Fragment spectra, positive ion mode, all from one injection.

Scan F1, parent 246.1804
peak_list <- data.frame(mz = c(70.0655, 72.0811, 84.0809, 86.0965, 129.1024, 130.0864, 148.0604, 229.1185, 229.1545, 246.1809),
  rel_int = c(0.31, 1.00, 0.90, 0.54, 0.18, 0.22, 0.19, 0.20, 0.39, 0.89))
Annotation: Likely formula C11H23N3O3 ([M+H]+, ion C11H24N3O3+). Likely class: Carboxylic acids and derivatives. (p = 0.96). Elutes at 18 s.
Structure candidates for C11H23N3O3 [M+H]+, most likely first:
- 0.45 N8-succinylspermidine, NCCCNCCCCNC(=O)CCC(=O)O
- 0.55 none of these
Annotated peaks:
- 246.1809 = C11H24N3O3+ precursor
- 229.1545 = C11H21N2O3+ (loss of NH3)
- 130.0864 = C6H12NO2+
- 129.1024 = C6H13N2O+
- 86.0965 = C5H12N+
- 84.0809 = C5H10N+
- 72.0811 = C4H10N+
- 70.0655 = C4H8N+

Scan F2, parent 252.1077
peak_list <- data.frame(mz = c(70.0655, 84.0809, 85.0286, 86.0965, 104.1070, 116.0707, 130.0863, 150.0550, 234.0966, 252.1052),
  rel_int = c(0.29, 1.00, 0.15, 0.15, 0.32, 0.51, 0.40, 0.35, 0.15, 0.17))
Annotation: Likely formula C9H17NO7 ([M+H]+, ion C9H18NO7+). (p = 0.94). Elutes at 20 s.
Structure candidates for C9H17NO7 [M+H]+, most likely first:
- 0.07 CC(NC(C=O)C(O)C(O)C(O)CO)C(=O)O
- 0.05 CC(OC(C(N)C=O)C(O)C(O)CO)C(=O)O
- 0.88 none of these
Annotated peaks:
- 252.1052 = C9H18NO7+ precursor
- 234.0966 = C9H16NO6+ (loss of H2O)
- 150.0550 = C8H8NO2+
- 130.0863 = C6H12NO2+
- 116.0707 = C5H10NO2+
- 104.1070 = C5H14NO+
- 86.0965 = C5H12N+
- 85.0286 = C4H5O2+
- 84.0809 = C5H10N+
- 70.0655 = C4H8N+

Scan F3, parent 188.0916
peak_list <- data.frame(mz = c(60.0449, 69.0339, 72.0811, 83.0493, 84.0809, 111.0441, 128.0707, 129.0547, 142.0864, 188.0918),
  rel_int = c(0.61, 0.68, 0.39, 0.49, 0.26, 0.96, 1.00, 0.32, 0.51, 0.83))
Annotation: Composition C8H14NO4+; not identified further. (p = 0.99). Elutes at 22 s.
Annotated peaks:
- 188.0918 = C8H14NO4+ precursor
- 142.0864 = C7H12NO2+ (loss of CH2O2)
- 129.0547 = C6H9O3+ (loss of C2H5NO)
- 128.0707 = C6H10NO2+ (loss of C2H4O2)
- 111.0441 = C6H7O2+ (loss of C2H7NO2)
- 84.0809 = C5H10N+
- 83.0493 = C5H7O+
- 72.0811 = C4H10N+
- 69.0339 = C4H5O+
- 60.0449 = C2H6NO+

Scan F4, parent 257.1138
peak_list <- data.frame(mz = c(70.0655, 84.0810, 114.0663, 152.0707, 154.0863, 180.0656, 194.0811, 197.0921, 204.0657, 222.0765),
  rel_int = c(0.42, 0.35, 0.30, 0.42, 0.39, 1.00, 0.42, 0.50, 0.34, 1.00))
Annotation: Tentative composition C11H17N2O5+. (p = 0.67). Elutes at 26 s.
Structure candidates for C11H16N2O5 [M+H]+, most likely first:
- 0.10 NC(=O)CCC(NCc1ccc(CO)o1)C(=O)O
- 0.90 none of these
Annotated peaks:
- 222.0765 = C11H12NO4+ (loss of H2O + NH3)
- 204.0657 = C11H10NO3+ (loss of 2 H2O + NH3)
- 197.0921 = C9H13N2O3+ (loss of C2H4O2)
- 194.0811 = C10H12NO3+ (loss of CH5NO2)
- 180.0656 = C9H10NO3+ (loss of C2H7NO2)
- 154.0863 = C8H12NO2+
- 152.0707 = C8H10NO2+
- 84.0810 = C5H10N+
- 70.0655 = C4H8N+

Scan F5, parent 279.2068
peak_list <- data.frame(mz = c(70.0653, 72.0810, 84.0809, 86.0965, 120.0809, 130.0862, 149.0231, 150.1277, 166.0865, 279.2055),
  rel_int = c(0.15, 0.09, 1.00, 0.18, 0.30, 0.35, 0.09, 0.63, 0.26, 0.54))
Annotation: Composition C16H27N2O2+; not identified further. Likely class: Carboxylic acids and derivatives. (p = 0.99). Elutes at 59 s.
Annotated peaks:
- 279.2055 = C16H27N2O2+ precursor
- 166.0865 = C9H12NO2+
- 150.1277 = C10H16N+
- 130.0862 = C6H12NO2+
- 120.0809 = C8H10N+
- 86.0965 = C5H12N+
- 84.0809 = C5H10N+
- 72.0810 = C4H10N+
- 70.0653 = C4H8N+

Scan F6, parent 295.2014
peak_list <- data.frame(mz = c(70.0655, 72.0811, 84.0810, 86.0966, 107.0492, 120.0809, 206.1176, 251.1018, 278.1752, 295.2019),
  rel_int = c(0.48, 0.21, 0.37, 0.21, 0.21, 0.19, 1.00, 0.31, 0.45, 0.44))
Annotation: Tentative composition C16H27N2O3+. (p = 0.50). Elutes at 92 s.
Annotated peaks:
- 295.2019 = C16H27N2O3+ precursor
- 278.1752 = C16H24NO3+ (loss of NH3)
- 206.1176 = C12H16NO2+ (loss of C4H11NO)
- 120.0809 = C8H10N+
- 107.0492 = C7H7O+
- 86.0966 = C5H12N+
- 84.0810 = C5H10N+
- 72.0811 = C4H10N+
- 70.0655 = C4H8N+

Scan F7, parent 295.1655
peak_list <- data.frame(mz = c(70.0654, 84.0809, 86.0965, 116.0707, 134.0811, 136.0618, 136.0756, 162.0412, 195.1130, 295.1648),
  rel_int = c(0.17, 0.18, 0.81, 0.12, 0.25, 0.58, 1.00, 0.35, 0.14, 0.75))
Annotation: H-Tyr-Leu-OH, CC(C)CC(NC(=O)C(N)Cc1ccc(O)cc1)C(=O)O or a close isomer (C15H22N2O4, [M+H]+). Likely class: Carboxylic acids and derivatives. (p = 0.91). Elutes at 100 s.
Structure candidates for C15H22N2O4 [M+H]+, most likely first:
- 0.30 H-Tyr-Ile-OH, CCC(C)C(NC(=O)C(N)Cc1ccc(O)cc1)C(=O)O
- 0.14 H-Tyr-Leu-OH, CC(C)CC(NC(=O)C(N)Cc1ccc(O)cc1)C(=O)O
- 0.56 none of these
Annotated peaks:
- 295.1648 = C15H23N2O4+ precursor
- 195.1130 = C10H15N2O2+
- 136.0756 = C8H10NO+
- 134.0811 = C5H12NO3+
- 116.0707 = C5H10NO2+
- 86.0965 = C5H12N+
- 84.0809 = C5H10N+
- 70.0654 = C4H8N+

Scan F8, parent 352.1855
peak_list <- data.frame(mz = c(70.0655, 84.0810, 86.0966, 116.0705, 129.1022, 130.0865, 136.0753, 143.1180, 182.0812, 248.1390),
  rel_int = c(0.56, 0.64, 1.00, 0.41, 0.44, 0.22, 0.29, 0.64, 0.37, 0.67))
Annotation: Likely formula C17H25N3O5 ([M+H]+, ion C17H26N3O5+). (p = 0.96). Elutes at 102 s.
Structure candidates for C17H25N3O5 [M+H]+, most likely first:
- 0.14 Gly-Leu-Tyr, CC(C)CC(NC(=O)CN)C(=O)NC(Cc1ccc(O)cc1)C(=O)O
- 0.05 Gly-Ile-Tyr, CCC(C)C(NC(=O)CN)C(=O)NC(Cc1ccc(O)cc1)C(=O)O
- 0.81 none of these
Annotated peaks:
- 248.1390 = C13H18N3O2+
- 182.0812 = C9H12NO3+
- 143.1180 = C7H15N2O+
- 136.0753 = C8H10NO+
- 130.0865 = C6H12NO2+
- 129.1022 = C6H13N2O+
- 116.0705 = C5H10NO2+
- 86.0966 = C5H12N+
- 84.0810 = C5H10N+
- 70.0655 = C4H8N+

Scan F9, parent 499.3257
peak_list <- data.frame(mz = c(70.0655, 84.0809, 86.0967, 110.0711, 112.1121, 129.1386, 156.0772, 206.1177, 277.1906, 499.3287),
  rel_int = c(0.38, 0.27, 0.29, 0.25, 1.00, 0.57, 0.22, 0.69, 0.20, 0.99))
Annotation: Likely formula C28H42N4O4 ([M+H]+, ion C28H43N4O4+). Likely class: Phenols. (p = 0.97). Elutes at 117 s.
Structure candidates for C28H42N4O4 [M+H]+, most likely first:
- 0.21 O=C(CCc1ccccc1O)NCCCNCCCCNCCCNC(=O)CCc1ccccc1O
- 0.03 NCCCNCCCCN(CCCNC(=O)CCc1ccc(O)cc1)C(=O)CCc1ccc(O)cc1 (in silico)
- 0.76 none of these
Annotated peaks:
- 499.3287 = C28H43N4O4+ precursor
- 277.1906 = C16H25N2O2+
- 206.1177 = C12H16NO2+
- 156.0772 = C6H10N3O2+
- 129.1386 = C7H17N2+
- 112.1121 = C7H14N+
- 110.0711 = C5H8N3+
- 86.0967 = C5H12N+
- 84.0809 = C5H10N+
- 70.0655 = C4H8N+

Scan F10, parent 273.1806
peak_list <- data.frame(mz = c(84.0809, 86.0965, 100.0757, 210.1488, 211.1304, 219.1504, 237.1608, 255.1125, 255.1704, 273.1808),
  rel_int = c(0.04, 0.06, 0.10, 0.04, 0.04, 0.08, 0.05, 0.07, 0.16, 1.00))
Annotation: Tentative composition C13H25N2O4+. (p = 0.78). Elutes at 118 s.
Annotated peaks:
- 273.1808 = C13H25N2O4+ precursor
- 255.1704 = C13H23N2O3+ (loss of H2O)
- 237.1608 = C13H21N2O2+ (loss of 2 H2O)
- 219.1504 = C13H19N2O+ (loss of 3 H2O)
- 210.1488 = C12H20NO2+ (loss of CH5NO2)
- 100.0757 = C5H10NO+
- 86.0965 = C5H12N+
- 84.0809 = C5H10N+

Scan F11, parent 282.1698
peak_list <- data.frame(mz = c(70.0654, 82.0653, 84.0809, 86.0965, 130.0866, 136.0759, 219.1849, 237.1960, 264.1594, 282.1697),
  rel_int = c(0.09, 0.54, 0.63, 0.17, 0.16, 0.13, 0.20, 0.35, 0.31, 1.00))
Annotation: Composition C15H24NO4+; not identified further. (p = 0.99). Elutes at 127 s.
Annotated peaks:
- 282.1697 = C15H24NO4+ precursor
- 264.1594 = C15H22NO3+ (loss of H2O)
- 136.0759 = C8H10NO+
- 130.0866 = C6H12NO2+
- 86.0965 = C5H12N+
- 84.0809 = C5H10N+
- 82.0653 = C5H8N+
- 70.0654 = C4H8N+

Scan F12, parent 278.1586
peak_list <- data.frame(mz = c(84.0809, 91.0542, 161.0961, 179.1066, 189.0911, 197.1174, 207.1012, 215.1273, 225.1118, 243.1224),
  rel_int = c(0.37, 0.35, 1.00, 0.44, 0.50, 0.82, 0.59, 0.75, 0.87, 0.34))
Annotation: Composition C12H24NO6+; not identified further. (p = 0.97). Elutes at 156 s.
Annotated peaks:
- 243.1224 = C12H19O5+ (loss of H2O + NH3)
- 225.1118 = C12H17O4+ (loss of 2 H2O + NH3)
- 215.1273 = C11H19O4+ (loss of CH5NO2)
- 207.1012 = C12H15O3+ (loss of H9NO3)
- 197.1174 = C11H17O3+ (loss of CH7NO3)
- 189.0911 = C12H13O2+ (loss of H11NO4)
- 179.1066 = C11H15O2+ (loss of CH9NO4)
- 161.0961 = C11H13O+
- 91.0542 = C7H7+

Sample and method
Organism: Mus musculus
MS platform: Q Exactive
Study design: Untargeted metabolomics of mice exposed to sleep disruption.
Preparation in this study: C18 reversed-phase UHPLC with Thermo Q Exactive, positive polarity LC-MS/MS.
Strain: C57BL/6N
Method: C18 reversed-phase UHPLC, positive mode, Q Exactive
Treatment: sleep disruption (group not specified)
Project: ONR MouseStudy
